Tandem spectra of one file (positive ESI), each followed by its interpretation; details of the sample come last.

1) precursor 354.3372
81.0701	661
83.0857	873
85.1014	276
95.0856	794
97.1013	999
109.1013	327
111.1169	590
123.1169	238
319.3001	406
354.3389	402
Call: Composition C22H44NO2+; not identified further. Confidence 0.96. RT 673 s.
Annotated peaks: 354.3389 C22H44NO2+ (precursor); 319.3001 C22H39O+; 123.1169 C9H15+; 111.1169 C8H15+; 109.1013 C8H13+; 97.1013 C7H13+; 95.0856 C7H11+; 85.1014 C6H13+; 83.0857 C6H11+; 81.0701 C6H9+

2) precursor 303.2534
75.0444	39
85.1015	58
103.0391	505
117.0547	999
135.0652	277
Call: Ion C17H35O4+, likely [M+H]+ of C17H34O4; structure open. Confidence 0.98. RT 674 s.
Annotated peaks: 135.0652 C5H11O4+; 117.0547 C5H9O3+; 103.0391 C4H7O3+; 85.1015 C6H13+

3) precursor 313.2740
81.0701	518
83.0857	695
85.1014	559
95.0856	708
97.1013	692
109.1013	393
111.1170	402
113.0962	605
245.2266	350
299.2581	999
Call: Composition C19H37O3+; not identified further. Class: Fatty Acyls. Confidence 0.99. RT 675 s.
Annotated peaks: 299.2581 C18H35O3+; 245.2266 C18H29+; 113.0962 C7H13O+; 111.1170 C8H15+; 109.1013 C8H13+; 97.1013 C7H13+; 95.0856 C7H11+; 85.1014 C6H13+; 83.0857 C6H11+; 81.0701 C6H9+

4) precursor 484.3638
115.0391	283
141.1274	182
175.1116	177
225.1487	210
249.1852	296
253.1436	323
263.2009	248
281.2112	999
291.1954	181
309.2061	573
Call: Ion C27H50NO6+, likely [M+NH4]+ of C27H46O6; structure open. Confidence 0.96. RT 676 s.
Annotated peaks: 309.2061 C18H29O4+; 281.2112 C17H29O3+; 263.2009 C17H27O2+; 253.1436 C14H21O4+; 249.1852 C16H25O2+; 225.1487 C13H21O3+; 175.1116 C12H15O+; 141.1274 C9H17O+; 115.0391 C5H7O3+

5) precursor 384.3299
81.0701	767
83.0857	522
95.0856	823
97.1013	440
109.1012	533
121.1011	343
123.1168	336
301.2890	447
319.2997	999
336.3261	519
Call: Ion C23H46NOS+, likely [M+H]+ of C23H45NOS; structure open. Confidence 0.85. RT 676 s.
Annotated peaks: 336.3261 C22H42NO+; 319.2997 C22H39O+; 301.2890 C22H37+; 123.1168 C9H15+; 121.1011 C9H13+; 109.1012 C8H13+; 97.1013 C7H13+; 95.0856 C7H11+; 83.0857 C6H11+; 81.0701 C6H9+

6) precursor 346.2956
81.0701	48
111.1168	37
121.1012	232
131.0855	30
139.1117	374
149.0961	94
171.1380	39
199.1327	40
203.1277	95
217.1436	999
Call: Ion C19H40NO4+, likely [M+NH4]+ of C19H36O4; structure open. Class: Fatty Acyls. Confidence 0.99. RT 678 s.
Annotated peaks: 217.1436 C11H21O4+; 203.1277 C10H19O4+; 149.0961 C10H13O+; 139.1117 C9H15O+; 121.1012 C9H13+; 81.0701 C6H9+

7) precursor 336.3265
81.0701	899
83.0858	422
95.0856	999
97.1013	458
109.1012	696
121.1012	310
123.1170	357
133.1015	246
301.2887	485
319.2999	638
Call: Composition C22H42NO+; not identified further. Confidence 0.99. RT 680 s.
Annotated peaks: 319.2999 C22H39O+; 301.2887 C22H37+; 133.1015 C10H13+; 123.1170 C9H15+; 121.1012 C9H13+; 109.1012 C8H13+; 97.1013 C7H13+; 95.0856 C7H11+; 83.0858 C6H11+; 81.0701 C6H9+

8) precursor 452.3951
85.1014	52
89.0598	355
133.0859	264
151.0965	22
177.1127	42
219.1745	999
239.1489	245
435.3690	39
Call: Ion C24H54NO6+, likely [M+NH4]+ of C24H50O6; structure open. Class: Organooxygen compounds. Confidence 0.95. RT 680 s.
Annotated peaks: 239.1489 C10H23O6+; 219.1745 C15H23O+; 85.1014 C6H13+
Ranked candidates for C24H50O6 [M+NH4]+: 0.29 CCCCCCCCCCCCCCOCCOCCOCCOCCOCCO; 0.71 other

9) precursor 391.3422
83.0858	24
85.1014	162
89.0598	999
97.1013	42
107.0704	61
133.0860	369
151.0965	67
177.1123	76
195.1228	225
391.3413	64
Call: Composition C22H47O5+; not identified further. Class: Organooxygen compounds. Confidence 1.00. RT 683 s.
Annotated peaks: 391.3413 C22H47O5+ (precursor); 195.1228 C8H19O5+; 151.0965 C6H15O4+; 107.0704 C4H11O3+; 97.1013 C7H13+; 85.1014 C6H13+

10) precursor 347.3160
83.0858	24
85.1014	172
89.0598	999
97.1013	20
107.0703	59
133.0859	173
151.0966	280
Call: Composition C20H43O4+; not identified further. Class: Organooxygen compounds. Confidence 1.00. RT 683 s.
Annotated peaks: 151.0966 C6H15O4+; 107.0703 C4H11O3+; 85.1014 C6H13+

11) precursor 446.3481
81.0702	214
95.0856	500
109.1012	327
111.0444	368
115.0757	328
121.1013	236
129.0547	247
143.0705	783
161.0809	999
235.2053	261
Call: Ion C24H48NO6+, likely [M+NH4]+ of C24H44O6; structure open. Confidence 0.96. RT 685 s.
Annotated peaks: 235.2053 C16H27O+; 161.0809 C7H13O4+; 143.0705 C7H11O3+; 129.0547 C6H9O3+; 121.1013 C9H13+; 115.0757 C6H11O2+; 111.0444 C6H7O2+; 109.1012 C8H13+; 95.0856 C7H11+; 81.0702 C6H9+

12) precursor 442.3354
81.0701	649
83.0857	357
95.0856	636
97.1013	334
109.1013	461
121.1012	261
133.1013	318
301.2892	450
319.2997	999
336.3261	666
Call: Ion C25H48NO3S+; neutral C25H47NO3S, RDBE 3; structure open. RT 685 s.
Annotated peaks: 336.3261 C22H42NO+; 319.2997 C22H39O+; 301.2892 C22H37+; 133.1013 C10H13+; 121.1012 C9H13+; 109.1013 C8H13+; 97.1013 C7H13+; 95.0856 C7H11+; 83.0857 C6H11+; 81.0701 C6H9+

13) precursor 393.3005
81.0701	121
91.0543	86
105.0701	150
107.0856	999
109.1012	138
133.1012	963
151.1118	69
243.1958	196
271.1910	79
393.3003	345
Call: Composition C24H41O4+; not identified further. Confidence 0.99. RT 686 s.
Annotated peaks: 393.3003 C24H41O4+ (precursor); 271.1910 C15H27O4+; 243.1958 C14H27O3+; 151.1118 C10H15O+; 133.1012 C10H13+; 109.1012 C8H13+; 107.0856 C8H11+; 105.0701 C8H9+; 91.0543 C7H7+; 81.0701 C6H9+

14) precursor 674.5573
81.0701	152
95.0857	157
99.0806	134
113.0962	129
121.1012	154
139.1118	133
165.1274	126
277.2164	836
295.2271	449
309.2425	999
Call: Composition C38H76NO8+; not identified further. Confidence 0.97. RT 691 s.
Annotated peaks: 309.2425 C19H33O3+; 295.2271 C18H31O3+; 277.2164 C18H29O2+; 165.1274 C11H17O+; 139.1118 C9H15O+; 121.1012 C9H13+; 113.0962 C7H13O+; 99.0806 C6H11O+; 95.0857 C7H11+; 81.0701 C6H9+

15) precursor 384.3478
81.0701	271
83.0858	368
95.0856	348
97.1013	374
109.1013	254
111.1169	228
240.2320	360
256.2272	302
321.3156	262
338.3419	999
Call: Ion C23H46NO3+, likely [M+H]+ of C23H45NO3; structure open. Confidence 0.95. RT 691 s.
Annotated peaks: 338.3419 C22H44NO+; 321.3156 C22H41O+; 256.2272 C15H30NO2+; 240.2320 C15H30NO+; 111.1169 C8H15+; 109.1013 C8H13+; 97.1013 C7H13+; 95.0856 C7H11+; 83.0858 C6H11+; 81.0701 C6H9+
Ranked candidates for C23H45NO3 [M+H]+: 0.14 23-amino-23-oxotricosanoic acid, NC(=O)CCCCCCCCCCCCCCCCCCCCCC(=O)O; 0.86 other

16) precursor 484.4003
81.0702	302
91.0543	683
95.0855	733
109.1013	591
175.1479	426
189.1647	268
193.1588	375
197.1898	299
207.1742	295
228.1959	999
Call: Best ion formula, uncertain: C28H54NO5+. Confidence 0.88. RT 693 s.
Annotated peaks: 228.1959 C13H26NO2+; 207.1742 C14H23O+; 197.1898 C13H25O+; 193.1588 C13H21O+; 189.1647 C14H21+; 175.1479 C13H19+; 109.1013 C8H13+; 95.0855 C7H11+; 91.0543 C7H7+; 81.0702 C6H9+

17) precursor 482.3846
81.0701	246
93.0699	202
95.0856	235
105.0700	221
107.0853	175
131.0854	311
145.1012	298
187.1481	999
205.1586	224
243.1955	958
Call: Composition C28H52NO5+; not identified further. Confidence 0.99. RT 694 s.
Annotated peaks: 243.1955 C14H27O3+; 205.1586 C14H21O+; 187.1481 C14H19+; 145.1012 C11H13+; 131.0854 C10H11+; 107.0853 C8H11+; 105.0700 C8H9+; 95.0856 C7H11+; 93.0699 C7H9+; 81.0701 C6H9+

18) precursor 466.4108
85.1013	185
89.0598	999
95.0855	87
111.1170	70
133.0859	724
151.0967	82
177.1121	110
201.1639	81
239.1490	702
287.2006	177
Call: Ion C25H56NO6+, likely [M+NH4]+ of C25H52O6; structure open. Class: Organooxygen compounds. Confidence 0.93. RT 694 s.
Annotated peaks: 239.1490 C10H23O6+; 201.1639 C15H21+; 151.0967 C6H15O4+; 111.1170 C8H15+; 95.0855 C7H11+; 85.1013 C6H13+
Ranked candidates for C25H52O6 [M+NH4]+: 0.53 CCCCCCCCCCCCCCCOCCOCCOCCOCCOCCO; 0.47 other

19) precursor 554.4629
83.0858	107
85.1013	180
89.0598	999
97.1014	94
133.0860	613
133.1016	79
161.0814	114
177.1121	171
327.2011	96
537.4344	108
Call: Ion C29H64NO8+, likely [M+NH4]+ of C29H60O8; structure open. Class: Organooxygen compounds. Confidence 0.93. RT 696 s.
Annotated peaks: 327.2011 C14H31O8+; 161.0814 C7H13O4+; 133.1016 C10H13+; 97.1014 C7H13+; 85.1013 C6H13+; 83.0858 C6H11+
Ranked candidates for C29H60O8 [M+NH4]+: 0.48 CCCCCCCCCCCCCCCOCCOCCOCCOCCOCCOCCOCCO; 0.52 other

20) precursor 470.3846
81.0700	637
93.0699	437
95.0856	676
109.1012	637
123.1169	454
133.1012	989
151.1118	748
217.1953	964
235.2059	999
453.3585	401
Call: Ion C27H52NO5+, likely [M+NH4]+ of C27H48O5; structure open. Class: Fatty Acyls. Confidence 0.99. RT 697 s.
Annotated peaks: 453.3585 C27H49O5+; 235.2059 C16H27O+; 217.1953 C16H25+; 151.1118 C10H15O+; 133.1012 C10H13+; 123.1169 C9H15+; 109.1012 C8H13+; 95.0856 C7H11+; 93.0699 C7H9+; 81.0700 C6H9+

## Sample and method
Source given for the study: environmental samples
Acquired on: Q Exactive
Preparation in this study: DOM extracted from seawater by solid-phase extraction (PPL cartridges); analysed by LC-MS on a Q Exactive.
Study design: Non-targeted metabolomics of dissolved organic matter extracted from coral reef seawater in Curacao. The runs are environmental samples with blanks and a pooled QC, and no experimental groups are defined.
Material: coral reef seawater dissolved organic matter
Setting: coral reef
Method: Q Exactive LC-MS
Extract: solid-phase extraction (PPL)
Data set: DOM - Curacao Coral Reef
Tags: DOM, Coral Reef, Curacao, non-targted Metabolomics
